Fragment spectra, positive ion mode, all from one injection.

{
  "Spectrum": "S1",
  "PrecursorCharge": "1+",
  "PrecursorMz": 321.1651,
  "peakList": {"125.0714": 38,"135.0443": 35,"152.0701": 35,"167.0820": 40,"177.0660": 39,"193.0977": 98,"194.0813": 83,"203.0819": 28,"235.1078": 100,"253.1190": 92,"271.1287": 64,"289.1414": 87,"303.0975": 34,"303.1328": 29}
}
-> C13H25N2O7+; most likely C13H24N2O7 as [M+H]+. No structure assigned. tR 69 s.
Peak assignments: 303.1328 C13H21NO7+• | 271.1287 C12H19N2O5+ (CH6O2 lost) | 253.1190 C12H17N2O4+ (CH8O3 lost) | 235.1078 C12H15N2O3+ (CH10O4 lost) | 203.0819 C11H11N2O2+ | 194.0813 C10H12NO3+ | 193.0977 C10H13N2O2+ | 167.0820 C8H11N2O2+ | 152.0701 C8H10NO2+ | 135.0443 C8H7O2+ | 125.0714 C6H9N2O+

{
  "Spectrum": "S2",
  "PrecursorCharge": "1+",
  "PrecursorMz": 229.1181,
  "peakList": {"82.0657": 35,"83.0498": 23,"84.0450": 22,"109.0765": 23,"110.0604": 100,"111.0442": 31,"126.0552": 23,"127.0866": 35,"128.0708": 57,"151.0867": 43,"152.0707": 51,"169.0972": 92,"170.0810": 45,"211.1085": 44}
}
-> The ion is C10H17N2O4+. tR 85 s.
Peak assignments: 211.1085 C10H15N2O3+ (H2O lost) | 170.0810 C8H12NO3+ (C2H5NO lost) | 169.0972 C8H13N2O2+ (C2H4O2 lost) | 152.0707 C8H10NO2+ (C2H7NO2 lost) | 151.0867 C8H11N2O+ (C2H6O3 lost) | 128.0708 C6H10NO2+ | 127.0866 C6H11N2O+ | 126.0552 C6H8NO2+ | 111.0442 C6H7O2+ | 110.0604 C6H8NO+ | 109.0765 C6H9N2+ | 84.0450 C4H6NO+ | 83.0498 C5H7O+ | 82.0657 C5H8N+
Structure candidates for C10H18N2O5 [M+H-H2O]+, most likely first: CC(=O)NC1C(O)OC(C)C(O)C1NC(C)=O 0.05 | 2,4-diacetamido-2,4,6-trideoxy-altrose, CC(=O)NC1C(C)OC(O)C(NC(C)=O)C1O 0.05 | something else 0.90

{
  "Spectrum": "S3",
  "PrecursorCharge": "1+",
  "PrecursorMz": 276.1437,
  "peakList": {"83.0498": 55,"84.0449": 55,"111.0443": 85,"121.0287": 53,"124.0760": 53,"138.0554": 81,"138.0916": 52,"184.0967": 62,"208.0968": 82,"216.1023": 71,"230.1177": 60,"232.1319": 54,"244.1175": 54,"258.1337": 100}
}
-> Ion formula probably C12H22NO6+. tR 71 s.
Peak assignments: 258.1337 C12H20NO5+ (H2O lost) | 208.0968 C11H14NO3+ (CH8O3 lost) | 184.0967 C9H14NO3+ (C3H8O3 lost) | 138.0916 C8H12NO+ | 138.0554 C7H8NO2+ | 124.0760 C7H10NO+ | 121.0287 C7H5O2+ | 111.0443 C6H7O2+ | 84.0449 C4H6NO+ | 83.0498 C5H7O+
Structure candidates for C12H21NO6 [M+H]+, most likely first: COC1OC(C)C(OC(C)=O)C(OC)C1NC(C)=O 0.08 | COC1OC2COC(C)(C)OC2C(O)C1NC(C)=O 0.04 | CCCOCC12COC(O1)C(NC(C)=O)C(O)C2O 0.03 | something else 0.85

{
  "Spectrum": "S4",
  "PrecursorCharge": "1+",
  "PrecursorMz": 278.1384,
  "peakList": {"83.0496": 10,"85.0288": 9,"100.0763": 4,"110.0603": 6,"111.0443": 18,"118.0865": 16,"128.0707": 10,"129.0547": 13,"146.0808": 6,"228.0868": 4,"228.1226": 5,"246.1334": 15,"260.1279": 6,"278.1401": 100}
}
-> The ion is C15H20NO4+. tR 94 s.
Peak assignments: 278.1401 C15H20NO4+ precursor | 146.0808 C6H12NO3+ | 129.0547 C6H9O3+ | 128.0707 C6H10NO2+ | 118.0865 C5H12NO2+ | 111.0443 C6H7O2+ | 110.0603 C6H8NO+ | 100.0763 C5H10NO+ | 85.0288 C4H5O2+ | 83.0496 C5H7O+

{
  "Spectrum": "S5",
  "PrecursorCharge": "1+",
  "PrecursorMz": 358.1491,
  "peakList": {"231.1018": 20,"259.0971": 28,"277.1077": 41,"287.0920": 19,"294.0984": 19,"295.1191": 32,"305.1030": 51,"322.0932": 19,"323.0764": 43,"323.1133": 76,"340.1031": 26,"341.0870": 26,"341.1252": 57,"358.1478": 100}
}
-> Unknown. tR 137 s.

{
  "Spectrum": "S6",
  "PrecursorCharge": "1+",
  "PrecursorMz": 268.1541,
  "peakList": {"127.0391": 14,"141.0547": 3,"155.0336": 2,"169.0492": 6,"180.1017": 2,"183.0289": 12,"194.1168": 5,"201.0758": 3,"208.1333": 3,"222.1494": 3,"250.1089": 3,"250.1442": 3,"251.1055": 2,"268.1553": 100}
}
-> The ion is C14H22NO4+. tR 99 s.
Peak assignments: 268.1553 C14H22NO4+ precursor | 250.1442 C14H20NO3+ (H2O lost) | 222.1494 C13H20NO2+ (CH2O2 lost) | 208.1333 C12H18NO2+ (C2H4O2 lost) | 180.1017 C10H14NO2+ (C4H8O2 lost) | 169.0492 C8H9O4+ (C6H13N lost) | 155.0336 C7H7O4+ | 141.0547 C7H9O3+ | 127.0391 C6H7O3+

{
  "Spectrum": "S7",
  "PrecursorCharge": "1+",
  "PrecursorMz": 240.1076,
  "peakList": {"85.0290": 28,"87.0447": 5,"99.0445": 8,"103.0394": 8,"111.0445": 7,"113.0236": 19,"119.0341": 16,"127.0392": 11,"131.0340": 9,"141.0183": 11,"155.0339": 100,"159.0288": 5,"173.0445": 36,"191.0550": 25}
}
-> C8H18NO7+; most likely C8H14O7 as [M+NH4]+. No structure assigned. tR 58 s.
Peak assignments: 191.0550 C7H11O6+ (CH7NO lost) | 173.0445 C7H9O5+ (CH9NO2 lost) | 159.0288 C6H7O5+ (C2H11NO2 lost) | 155.0339 C7H7O4+ (CH11NO3 lost) | 141.0183 C6H5O4+ (C2H13NO3 lost) | 131.0340 C5H7O4+ | 127.0392 C6H7O3+ | 119.0341 C4H7O4+ | 113.0236 C5H5O3+ | 111.0445 C6H7O2+ | 103.0394 C4H7O3+ | 99.0445 C5H7O2+ | 87.0447 C4H7O2+ | 85.0290 C4H5O2+

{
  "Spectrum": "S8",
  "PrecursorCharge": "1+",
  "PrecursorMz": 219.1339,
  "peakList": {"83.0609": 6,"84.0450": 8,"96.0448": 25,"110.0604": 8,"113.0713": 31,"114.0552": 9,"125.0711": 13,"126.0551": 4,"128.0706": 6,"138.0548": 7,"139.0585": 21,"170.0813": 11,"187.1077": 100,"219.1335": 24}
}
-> The ion is C9H19N2O4+. tR 54 s.
Peak assignments: 219.1335 C9H19N2O4+ precursor | 187.1077 C8H15N2O3+ (CH4O lost) | 170.0813 C8H12NO3+ (CH7NO lost) | 138.0548 C7H8NO2+ (C2H11NO2 lost) | 128.0706 C6H10NO2+ (C3H9NO2 lost) | 126.0551 C6H8NO2+ (C3H11NO2 lost) | 125.0711 C6H9N2O+ (C3H10O3 lost) | 114.0552 C5H8NO2+ | 113.0713 C5H9N2O+ | 110.0604 C6H8NO+ | 96.0448 C5H6NO+ | 84.0450 C4H6NO+ | 83.0609 C4H7N2+

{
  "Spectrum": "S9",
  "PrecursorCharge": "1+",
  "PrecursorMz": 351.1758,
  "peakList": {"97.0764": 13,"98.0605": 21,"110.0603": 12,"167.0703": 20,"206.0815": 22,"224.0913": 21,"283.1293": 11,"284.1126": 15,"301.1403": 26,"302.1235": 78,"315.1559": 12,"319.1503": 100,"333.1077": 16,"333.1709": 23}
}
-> C14H27N2O8+; most likely C14H26N2O8 as [M+H]+. No structure assigned. Class: Organooxygen compounds. tR 55 s.
Peak assignments: 319.1503 C13H23N2O7+ (CH4O lost) | 315.1559 C14H23N2O6+ (2 H2O lost) | 302.1235 C13H20NO7+ (CH7NO lost) | 301.1403 C13H21N2O6+ (CH6O2 lost) | 283.1293 C13H19N2O5+ (CH8O3 lost) | 206.0815 C11H12NO3+ | 167.0703 C9H11O3+ | 110.0603 C6H8NO+ | 98.0605 C5H8NO+ | 97.0764 C5H9N2+

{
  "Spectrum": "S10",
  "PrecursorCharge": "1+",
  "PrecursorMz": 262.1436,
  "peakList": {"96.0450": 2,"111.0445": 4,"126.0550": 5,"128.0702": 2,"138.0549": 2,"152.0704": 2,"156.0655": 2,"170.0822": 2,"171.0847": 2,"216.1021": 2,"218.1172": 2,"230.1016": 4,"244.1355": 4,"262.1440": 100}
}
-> The ion is C15H20NO3+. tR 101 s.
Peak assignments: 262.1440 C15H20NO3+ precursor | 216.1021 C13H14NO2+ (C2H6O lost) | 170.0822 C8H12NO3+ (C7H8 lost) | 156.0655 C7H10NO3+ | 152.0704 C8H10NO2+ | 138.0549 C7H8NO2+ | 128.0702 C6H10NO2+ | 126.0550 C6H8NO2+ | 111.0445 C6H7O2+ | 96.0450 C5H6NO+

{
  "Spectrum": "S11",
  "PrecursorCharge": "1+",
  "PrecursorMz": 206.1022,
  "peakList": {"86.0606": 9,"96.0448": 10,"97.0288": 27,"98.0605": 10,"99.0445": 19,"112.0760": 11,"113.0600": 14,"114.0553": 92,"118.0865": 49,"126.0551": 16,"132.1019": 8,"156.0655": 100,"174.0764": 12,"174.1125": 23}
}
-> The ion is C8H16NO5+. tR 63 s.
Peak assignments: 174.0764 C7H12NO4+ (CH4O lost) | 156.0655 C7H10NO3+ (CH6O2 lost) | 132.1019 C6H14NO2+ (C2H2O3 lost) | 126.0551 C6H8NO2+ (C2H8O3 lost) | 118.0865 C5H12NO2+ (C3H4O3 lost) | 114.0553 C5H8NO2+ (C3H8O3 lost) | 113.0600 C6H9O2+ (C2H7NO3 lost) | 112.0760 C6H10NO+ (C2H6O4 lost) | 99.0445 C5H7O2+ | 98.0605 C5H8NO+ | 97.0288 C5H5O2+ | 96.0448 C5H6NO+ | 86.0606 C4H8NO+

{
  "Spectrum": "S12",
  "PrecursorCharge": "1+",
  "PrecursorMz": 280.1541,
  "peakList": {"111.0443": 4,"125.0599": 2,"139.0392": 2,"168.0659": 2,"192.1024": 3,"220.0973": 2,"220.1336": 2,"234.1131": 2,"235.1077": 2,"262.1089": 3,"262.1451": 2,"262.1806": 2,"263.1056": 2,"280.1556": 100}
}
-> The ion is C15H22NO4+. tR 103 s.
Peak assignments: 280.1556 C15H22NO4+ precursor | 262.1451 C15H20NO3+ (H2O lost) | 234.1131 C13H16NO3+ (C2H6O lost) | 220.1336 C13H18NO2+ (C2H4O2 lost) | 220.0973 C12H14NO3+ (C3H8O lost) | 192.1024 C11H14NO2+ (C4H8O2 lost) | 168.0659 C8H10NO3+ | 139.0392 C7H7O3+ | 125.0599 C7H9O2+ | 111.0443 C6H7O2+

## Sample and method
Source given for the study: environmental samples
Instrument: Q Exactive
Material: seawater dissolved organic matter
Extract: solid-phase extraction, PPL cartridge
Setting: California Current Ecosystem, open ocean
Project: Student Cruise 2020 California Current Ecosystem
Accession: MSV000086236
